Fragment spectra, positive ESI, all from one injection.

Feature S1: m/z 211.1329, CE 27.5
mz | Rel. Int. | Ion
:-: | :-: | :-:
55.055 | 42 | C4H7+
67.055 | 32 | C5H7+
79.055 | 28 | C6H7+
81.034 | 100 | C5H5O+
81.071 | 41 | C6H9+
83.050 | 50 | C5H7O+
83.086 | 31 | C6H11+
91.055 | 30 | C7H7+
93.071 | 21 | C7H9+
95.050 | 31 | C6H7O+
105.070 | 27 | C8H9+
119.086 | 20 | C9H11+
157.101 | 16 | C12H13+
193.122 | 27 | C12H17O2+
Call: Composition C12H19O3+; not identified further. Confidence 1.00.
Chance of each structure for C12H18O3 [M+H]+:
- 2-furan-octanoic acid, O=C(O)CCCCCCCc1ccco1 (0.47)
- none of these (0.53)

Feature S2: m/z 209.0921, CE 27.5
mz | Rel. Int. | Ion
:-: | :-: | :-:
55.055 | 5 | C4H7+
80.050 | 35 | C5H6N+
83.050 | 5 | C5H7O+
84.045 | 15 | C4H6NO+
85.029 | 26 | C4H5O2+
86.061 | 32 | C4H8NO+
102.055 | 12 | C4H8NO2+
106.066 | 7 | C7H8N+
107.086 | 5 | C8H11+
120.081 | 8 | C8H10N+
121.101 | 4 | C9H13+
130.050 | 100 | C5H8NO3+
191.143 | 4 | 
209.093 | 4 | C10H13N2O3+ (precursor)
Call: Composition C10H13N2O3+; not identified further. Confidence 0.99.
Chance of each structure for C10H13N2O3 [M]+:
- 5-amino-5-oxo-2-pyridin-1-ium-1-ylpentanoic acid, NC(=O)CCC(C(=O)O)[n+]1ccccc1 (0.18)
- none of these (0.82)

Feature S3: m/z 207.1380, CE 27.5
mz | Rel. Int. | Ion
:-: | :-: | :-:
79.055 | 8 | C6H7+
91.055 | 8 | C7H7+
93.070 | 10 | C7H9+
95.086 | 5 | C7H11+
105.070 | 10 | C8H9+
119.086 | 9 | C9H11+
123.081 | 6 | C8H11O+
147.117 | 10 | C11H15+
149.096 | 6 | C10H13O+
151.075 | 7 | C9H11O2+
174.104 | 6 | C12H14O+•
189.128 | 9 | C13H17O+
192.114 | 27 | C12H16O2+•
207.138 | 100 | C13H19O2+ (precursor)
Call: Likely formula C13H18O2 ([M+H]+, ion C13H19O2+). Confidence 0.82.

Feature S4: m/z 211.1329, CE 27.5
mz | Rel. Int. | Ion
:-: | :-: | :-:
55.055 | 55 | C4H7+
67.055 | 60 | C5H7+
79.055 | 57 | C6H7+
81.034 | 100 | C5H5O+
81.071 | 59 | C6H9+
83.050 | 62 | C5H7O+
91.055 | 77 | C7H7+
95.086 | 75 | C7H11+
97.065 | 44 | C6H9O+
105.070 | 59 | C8H9+
119.086 | 40 | C9H11+
133.101 | 58 | C10H13+
175.112 | 54 | C12H15O+
193.122 | 48 | C12H17O2+
Call: Composition C12H19O3+; not identified further. Confidence 1.00.
Chance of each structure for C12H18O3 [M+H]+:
- 2-furan-octanoic acid, O=C(O)CCCCCCCc1ccco1 (0.47)
- none of these (0.53)

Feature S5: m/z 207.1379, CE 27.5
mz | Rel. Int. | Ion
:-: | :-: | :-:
105.070 | 33 | C8H9+
107.086 | 28 | C8H11+
109.065 | 94 | C7H9O+
119.086 | 54 | C9H11+
123.081 | 29 | C8H11O+
125.096 | 27 | C8H13O+
135.081 | 37 | C9H11O+
137.096 | 100 | C9H13O+
147.117 | 33 | C11H15+
149.096 | 60 | C10H13O+
161.132 | 37 | C12H17+
165.127 | 30 | C11H17O+
189.127 | 36 | C13H17O+
207.138 | 62 | C13H19O2+ (precursor)
Call: Composition C13H19O2+; not identified further. Confidence 1.00.

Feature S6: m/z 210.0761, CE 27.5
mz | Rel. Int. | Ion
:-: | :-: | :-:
57.034 | 4 | C3H5O+
80.050 | 100 | C5H6N+
85.029 | 66 | C4H5O2+
106.065 | 8 | C7H8N+
118.066 | 8 | C8H8N+
130.050 | 3 | 
131.034 | 5 | C5H7O4+
136.076 | 8 | C8H10NO+
150.055 | 4 | 
164.071 | 7 | C9H10NO2+
210.076 | 46 | C10H12NO4+ (precursor)
Call: Likely formula C10H12NO4 ([M]+, ion C10H12NO4+). Confidence 0.88.
Chance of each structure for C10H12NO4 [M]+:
- O=C(O)CCC(C(=O)O)[n+]1ccccc1 (in silico) (0.22)
- none of these (0.78)

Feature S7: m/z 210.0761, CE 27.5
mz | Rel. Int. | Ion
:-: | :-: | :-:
57.034 | 5 | C3H5O+
80.050 | 100 | C5H6N+
85.029 | 69 | C4H5O2+
106.066 | 8 | C7H8N+
131.034 | 5 | C5H7O4+
136.076 | 8 | C8H10NO+
150.055 | 4 | 
164.071 | 5 | C9H10NO2+
210.076 | 45 | C10H12NO4+ (precursor)
Call: Likely formula C10H12NO4 ([M]+, ion C10H12NO4+). Confidence 0.90.
Chance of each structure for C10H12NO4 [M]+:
- O=C(O)CCC(C(=O)O)[n+]1ccccc1 (in silico) (0.22)
- none of these (0.78)

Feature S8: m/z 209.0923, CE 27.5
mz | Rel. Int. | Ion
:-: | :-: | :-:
65.039 | 3 | 
80.050 | 30 | C5H6N+
84.045 | 15 | C4H6NO+
85.029 | 26 | C4H5O2+
86.061 | 34 | C4H8NO+
102.055 | 11 | C4H8NO2+
106.066 | 8 | C7H8N+
120.081 | 8 | C8H10N+
130.050 | 100 | C5H8NO3+
150.055 | 3 | 
192.066 | 3 | 
209.092 | 4 | C10H13N2O3+ (precursor)
Call: Composition C10H13N2O3+; not identified further. Confidence 0.99.
Chance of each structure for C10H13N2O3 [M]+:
- 5-amino-5-oxo-2-pyridin-1-ium-1-ylpentanoic acid, NC(=O)CCC(C(=O)O)[n+]1ccccc1 (0.18)
- none of these (0.82)

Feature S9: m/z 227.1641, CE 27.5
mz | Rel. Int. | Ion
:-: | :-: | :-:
71.050 | 26 | C4H7O+
81.071 | 19 | C6H9+
93.070 | 28 | C7H9+
95.050 | 100 | C6H7O+
95.086 | 17 | C7H11+
97.065 | 20 | C6H9O+
99.081 | 32 | C6H11O+
107.086 | 25 | C8H11+
109.065 | 20 | C7H9O+
121.102 | 26 | C9H13+
133.101 | 43 | C10H13+
153.091 | 29 | C9H13O2+
173.133 | 19 | C13H17+
227.164 | 52 | C13H23O3+ (precursor)
Call: Likely formula C13H22O3 ([M+H]+, ion C13H23O3+). Confidence 0.93.

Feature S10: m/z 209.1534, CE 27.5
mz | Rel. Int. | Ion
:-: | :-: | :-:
55.055 | 72 | C4H7+
81.071 | 19 | C6H9+
83.050 | 100 | C5H7O+
83.086 | 42 | C6H11+
97.065 | 14 | C6H9O+
107.086 | 18 | C8H11+
109.065 | 39 | C7H9O+
109.102 | 27 | C8H13+
121.101 | 12 | C9H13+
123.117 | 13 | C9H15+
125.096 | 14 | C8H13O+
151.112 | 33 | C10H15O+
167.143 | 75 | C11H19O+
209.154 | 29 | C13H21O2+ (precursor)
Call: Composition C13H21O2+; not identified further. Confidence 1.00.

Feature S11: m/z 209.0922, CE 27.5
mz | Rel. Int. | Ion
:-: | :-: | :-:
55.055 | 4 | C4H7+
80.050 | 36 | C5H6N+
84.045 | 14 | C4H6NO+
85.029 | 26 | C4H5O2+
86.061 | 34 | C4H8NO+
100.113 | 4 | 
102.055 | 12 | C4H8NO2+
106.066 | 8 | C7H8N+
120.081 | 7 | C8H10N+
130.050 | 100 | C5H8NO3+
209.093 | 4 | C10H13N2O3+ (precursor)
Call: Composition C10H13N2O3+; not identified further. Confidence 0.99.
Chance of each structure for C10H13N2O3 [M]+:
- 5-amino-5-oxo-2-pyridin-1-ium-1-ylpentanoic acid, NC(=O)CCC(C(=O)O)[n+]1ccccc1 (0.18)
- none of these (0.82)

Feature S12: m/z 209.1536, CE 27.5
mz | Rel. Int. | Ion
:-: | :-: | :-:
55.055 | 65 | C4H7+
81.071 | 15 | C6H9+
83.050 | 100 | C5H7O+
83.086 | 34 | C6H11+
95.050 | 40 | C6H7O+
107.086 | 19 | C8H11+
109.065 | 33 | C7H9O+
109.102 | 24 | C8H13+
121.102 | 15 | C9H13+
125.096 | 16 | C8H13O+
151.112 | 28 | C10H15O+
153.091 | 19 | C9H13O2+
167.143 | 67 | C11H19O+
209.154 | 32 | C13H21O2+ (precursor)
Call: Composition C13H21O2+; not identified further. Confidence 1.00.

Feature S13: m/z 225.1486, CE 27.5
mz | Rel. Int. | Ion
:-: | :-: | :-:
67.055 | 9 | C5H7+
81.070 | 11 | C6H9+
83.050 | 20 | C5H7O+
95.086 | 13 | C7H11+
99.081 | 12 | C6H11O+
105.070 | 9 | C8H9+
107.086 | 10 | C8H11+
109.065 | 27 | C7H9O+
111.044 | 13 | C6H7O2+
119.086 | 9 | C9H11+
121.101 | 14 | C9H13+
123.081 | 100 | C8H11O+
149.096 | 10 | C10H13O+
183.081 | 12 | 
Call: Composition C13H21O3+; not identified further. Confidence 1.00.

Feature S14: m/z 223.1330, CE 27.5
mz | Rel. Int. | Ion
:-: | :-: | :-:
55.055 | 37 | C4H7+
83.050 | 81 | C5H7O+
91.055 | 44 | C7H7+
93.070 | 39 | C7H9+
95.086 | 44 | C7H11+
107.086 | 39 | C8H11+
119.086 | 41 | C9H11+
121.101 | 42 | C9H13+
123.081 | 47 | C8H11O+
135.081 | 58 | C9H11O+
159.117 | 54 | C12H15+
163.112 | 53 | C11H15O+
177.128 | 41 | C12H17O+
223.133 | 100 | C13H19O3+ (precursor)
Call: Composition C13H19O3+; not identified further. Confidence 1.00.

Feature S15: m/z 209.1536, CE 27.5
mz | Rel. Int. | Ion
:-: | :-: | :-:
69.071 | 17 | C5H9+
81.071 | 17 | C6H9+
83.050 | 14 | C5H7O+
95.086 | 27 | C7H11+
107.086 | 36 | C8H11+
109.102 | 13 | C8H13+
121.101 | 35 | C9H13+
133.101 | 17 | C10H13+
135.081 | 15 | C9H11O+
149.133 | 20 | C11H17+
151.112 | 100 | C10H15O+
173.133 | 13 | C13H17+
191.143 | 45 | C13H19O+
209.153 | 12 | C13H21O2+ (precursor)
Call: Composition C13H21O2+; not identified further. Confidence 1.00.

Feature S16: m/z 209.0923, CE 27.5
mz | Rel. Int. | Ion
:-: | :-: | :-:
80.050 | 30 | C5H6N+
84.045 | 14 | C4H6NO+
85.029 | 23 | C4H5O2+
86.061 | 31 | C4H8NO+
102.055 | 11 | C4H8NO2+
106.066 | 8 | C7H8N+
120.081 | 8 | C8H10N+
130.050 | 100 | C5H8NO3+
209.093 | 4 | C10H13N2O3+ (precursor)
Call: Composition C10H13N2O3+; not identified further. Confidence 0.99.
Chance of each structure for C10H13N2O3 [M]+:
- 5-amino-5-oxo-2-pyridin-1-ium-1-ylpentanoic acid, NC(=O)CCC(C(=O)O)[n+]1ccccc1 (0.18)
- none of these (0.82)

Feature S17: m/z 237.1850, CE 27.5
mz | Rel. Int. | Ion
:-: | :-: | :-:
71.050 | 52 | C4H7O+
81.071 | 70 | C6H9+
93.070 | 47 | C7H9+
95.086 | 37 | C7H11+
99.081 | 29 | C6H11O+
105.070 | 57 | C8H9+
107.086 | 57 | C8H11+
109.102 | 32 | C8H13+
121.101 | 50 | C9H13+
127.112 | 44 | C8H15O+
133.101 | 100 | C10H13+
137.096 | 32 | C9H13O+
151.112 | 76 | C10H15O+
237.184 | 32 | C15H25O2+ (precursor)
Call: Composition C15H25O2+; not identified further. Confidence 1.00.

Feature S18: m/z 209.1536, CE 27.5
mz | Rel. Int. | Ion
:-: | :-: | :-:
80.050 | 11 | 
81.070 | 15 | C6H9+
85.029 | 12 | C4H5O2+
91.055 | 14 | C7H7+
105.070 | 11 | C8H9+
107.086 | 28 | C8H11+
109.065 | 12 | C7H9O+
109.102 | 11 | C8H13+
121.101 | 18 | C9H13+
130.050 | 41 | 
133.101 | 100 | C10H13+
135.080 | 25 | C9H11O+
137.096 | 78 | C9H13O+
149.133 | 15 | C11H17+
Call: Composition C13H21O2+; not identified further. Confidence 1.00.
Chance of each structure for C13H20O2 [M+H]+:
- CC1=CC(=O)CC(C)(C)C1C=CC(C)O (0.35)
- none of these (0.65)

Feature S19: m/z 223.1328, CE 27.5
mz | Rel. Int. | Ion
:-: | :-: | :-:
83.050 | 100 | C5H7O+
85.029 | 18 | C4H5O2+
93.070 | 23 | C7H9+
95.086 | 25 | C7H11+
97.065 | 25 | C6H9O+
107.086 | 18 | C8H11+
119.086 | 42 | C9H11+
121.101 | 16 | C9H13+
135.117 | 26 | C10H15+
143.070 | 23 | C7H11O3+
159.117 | 38 | C12H15+
177.127 | 18 | C12H17O+
205.122 | 28 | C13H17O2+
223.133 | 34 | C13H19O3+ (precursor)
Call: Composition C13H19O3+; not identified further. Confidence 1.00.

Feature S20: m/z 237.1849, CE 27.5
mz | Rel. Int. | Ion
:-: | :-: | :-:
67.055 | 24 | C5H7+
71.050 | 29 | C4H7O+
81.071 | 96 | C6H9+
93.070 | 76 | C7H9+
95.086 | 44 | C7H11+
105.070 | 35 | C8H9+
107.086 | 52 | C8H11+
109.102 | 33 | C8H13+
119.086 | 23 | C9H11+
123.117 | 45 | C9H15+
133.101 | 49 | C10H13+
151.112 | 100 | C10H15O+
219.174 | 35 | C15H23O+
237.185 | 48 | C15H25O2+ (precursor)
Call: Composition C15H25O2+; not identified further. Confidence 1.00.

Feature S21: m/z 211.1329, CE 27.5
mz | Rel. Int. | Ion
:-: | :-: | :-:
55.055 | 43 | C4H7+
67.055 | 36 | C5H7+
79.055 | 33 | C6H7+
81.034 | 100 | C5H5O+
81.071 | 43 | C6H9+
83.050 | 53 | C5H7O+
83.086 | 30 | C6H11+
91.055 | 35 | C7H7+
93.070 | 21 | C7H9+
95.050 | 35 | C6H7O+
95.086 | 22 | C7H11+
105.070 | 28 | C8H9+
119.086 | 23 | C9H11+
193.122 | 32 | C12H17O2+
Call: Composition C12H19O3+; not identified further. Confidence 1.00.
Chance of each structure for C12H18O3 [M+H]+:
- 2-furan-octanoic acid, O=C(O)CCCCCCCc1ccco1 (0.47)
- none of these (0.53)

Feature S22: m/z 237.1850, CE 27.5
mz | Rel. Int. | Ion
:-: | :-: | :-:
57.071 | 100 | C4H9+
81.071 | 23 | C6H9+
85.065 | 96 | C5H9O+
91.055 | 14 | C7H7+
93.070 | 34 | C7H9+
95.086 | 14 | C7H11+
107.086 | 41 | C8H11+
109.102 | 15 | C8H13+
119.086 | 88 | C9H11+
135.117 | 17 | C10H15+
137.096 | 69 | C9H13O+
151.112 | 15 | C10H15O+
155.107 | 45 | C9H15O2+
237.184 | 15 | C15H25O2+ (precursor)
Call: Composition C15H25O2+; not identified further. Confidence 1.00.

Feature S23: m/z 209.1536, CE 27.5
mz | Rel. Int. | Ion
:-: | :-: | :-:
80.050 | 23 | 
81.071 | 16 | C6H9+
85.029 | 13 | C4H5O2+
86.061 | 14 | 
91.055 | 12 | C7H7+
105.070 | 10 | C8H9+
107.086 | 27 | C8H11+
109.101 | 12 | C8H13+
121.101 | 19 | C9H13+
130.050 | 41 | 
133.101 | 100 | C10H13+
135.080 | 22 | C9H11O+
137.096 | 75 | C9H13O+
149.132 | 14 | C11H17+
Call: Composition C13H21O2+; not identified further. Confidence 1.00.
Chance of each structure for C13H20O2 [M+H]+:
- CC1=CC(=O)CC(C)(C)C1C=CC(C)O (0.35)
- none of these (0.65)

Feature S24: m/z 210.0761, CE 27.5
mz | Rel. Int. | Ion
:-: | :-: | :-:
57.034 | 4 | 
80.050 | 100 | C5H6N+
85.029 | 67 | C4H5O2+
106.066 | 8 | C7H8N+
131.034 | 5 | C5H7O4+
136.076 | 8 | C8H10NO+
150.055 | 3 | 
164.071 | 6 | C9H10NO2+
210.076 | 43 | C10H12NO4+ (precursor)
Call: Likely formula C10H12NO4 ([M]+, ion C10H12NO4+). Confidence 0.90.
Chance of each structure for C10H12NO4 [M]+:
- O=C(O)CCC(C(=O)O)[n+]1ccccc1 (in silico) (0.22)
- none of these (0.78)

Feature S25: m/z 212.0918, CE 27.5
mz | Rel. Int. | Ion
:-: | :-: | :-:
69.034 | 7 | C4H5O+
81.071 | 6 | C6H9+
91.055 | 6 | C7H7+
106.066 | 12 | C7H8N+
108.045 | 6 | C6H6NO+
111.032 | 8 | 
119.049 | 6 | C8H7O+
126.055 | 41 | C6H8NO2+
134.060 | 14 | C8H8NO+
138.055 | 68 | C7H8NO2+
166.086 | 58 | C9H12NO2+
166.123 | 13 | 
194.081 | 100 | C10H12NO3+
212.093 | 6 | C10H14NO4+ (precursor)
Call: Likely formula C10H13NO4 ([M+H]+, ion C10H14NO4+). Confidence 0.96.

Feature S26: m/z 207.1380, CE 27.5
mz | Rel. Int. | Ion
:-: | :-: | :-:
55.055 | 14 | C4H7+
69.034 | 29 | C4H5O+
91.055 | 9 | C7H7+
105.070 | 14 | C8H9+
109.065 | 7 | C7H9O+
119.086 | 9 | C9H11+
121.065 | 73 | C8H9O+
123.081 | 18 | C8H11O+
133.065 | 35 | C9H9O+
135.080 | 9 | C9H11O+
151.075 | 9 | C9H11O2+
163.112 | 100 | C11H15O+
189.127 | 8 | C13H17O+
207.138 | 31 | C13H19O2+ (precursor)
Call: Composition C13H19O2+; not identified further. Confidence 1.00.

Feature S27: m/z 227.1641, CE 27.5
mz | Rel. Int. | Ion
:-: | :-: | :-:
71.050 | 17 | C4H7O+
81.034 | 100 | C5H5O+
95.050 | 72 | C6H7O+
99.081 | 17 | C6H11O+
103.055 | 24 | C8H7+
107.086 | 24 | C8H11+
128.062 | 19 | 
131.049 | 25 | 
133.101 | 21 | C10H13+
153.070 | 19 | 
153.091 | 17 | C9H13O2+
159.044 | 19 | 
181.065 | 33 | 
227.163 | 31 | C13H23O3+ (precursor)
Call: Likely formula C13H22O3 ([M+H]+, ion C13H23O3+). Confidence 0.94.

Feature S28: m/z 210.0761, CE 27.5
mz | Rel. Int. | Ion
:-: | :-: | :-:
57.034 | 4 | C3H5O+
80.050 | 100 | C5H6N+
85.029 | 70 | C4H5O2+
106.065 | 8 | C7H8N+
131.034 | 5 | C5H7O4+
136.076 | 9 | C8H10NO+
164.071 | 6 | C9H10NO2+
182.082 | 3 | 
210.076 | 47 | C10H12NO4+ (precursor)
Call: Likely formula C10H12NO4 ([M]+, ion C10H12NO4+). Confidence 0.90.
Chance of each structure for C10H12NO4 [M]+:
- O=C(O)CCC(C(=O)O)[n+]1ccccc1 (in silico) (0.22)
- none of these (0.78)

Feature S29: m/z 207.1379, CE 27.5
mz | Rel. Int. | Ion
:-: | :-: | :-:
67.055 | 19 | C5H7+
93.070 | 16 | C7H9+
95.086 | 75 | C7H11+
105.070 | 28 | C8H9+
107.086 | 20 | C8H11+
119.086 | 35 | C9H11+
121.101 | 23 | C9H13+
123.081 | 47 | C8H11O+
147.117 | 30 | C11H15+
149.096 | 100 | C10H13O+
161.133 | 46 | C12H17+
165.127 | 14 | C11H17O+
189.127 | 42 | C13H17O+
207.138 | 77 | C13H19O2+ (precursor)
Call: Composition C13H19O2+; not identified further. Confidence 1.00.
Chance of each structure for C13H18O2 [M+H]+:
- 4-Oxo-b-ionone, CC(=O)C=CC1=C(C)C(=O)CCC1(C)C (0.08)
- 3,5,5-trimethyl-4-[(E)-3-oxobut-1-enyl]cyclohex-2-en-1-one, CC(=O)C=CC1C(C)=CC(=O)CC1(C)C (0.05)
- none of these (0.87)

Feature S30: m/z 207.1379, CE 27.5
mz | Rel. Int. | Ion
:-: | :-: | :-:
55.055 | 7 | C4H7+
69.071 | 6 | C5H9+
71.050 | 5 | C4H7O+
91.055 | 9 | C7H7+
99.044 | 14 | C5H7O2+
105.070 | 35 | C8H9+
107.086 | 10 | C8H11+
119.086 | 48 | C9H11+
121.101 | 5 | C9H13+
133.101 | 21 | C10H13+
147.117 | 100 | C11H15+
161.132 | 27 | C12H17+
189.127 | 9 | C13H17O+
207.138 | 25 | C13H19O2+ (precursor)
Call: Composition C13H19O2+; not identified further. Confidence 1.00.

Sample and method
Source given for the study: Lygodium japonicum
Acquired on: Q Exactive
Title: Reference metabolome of Lygodium japonicum, several tissues, redundant spectra removed
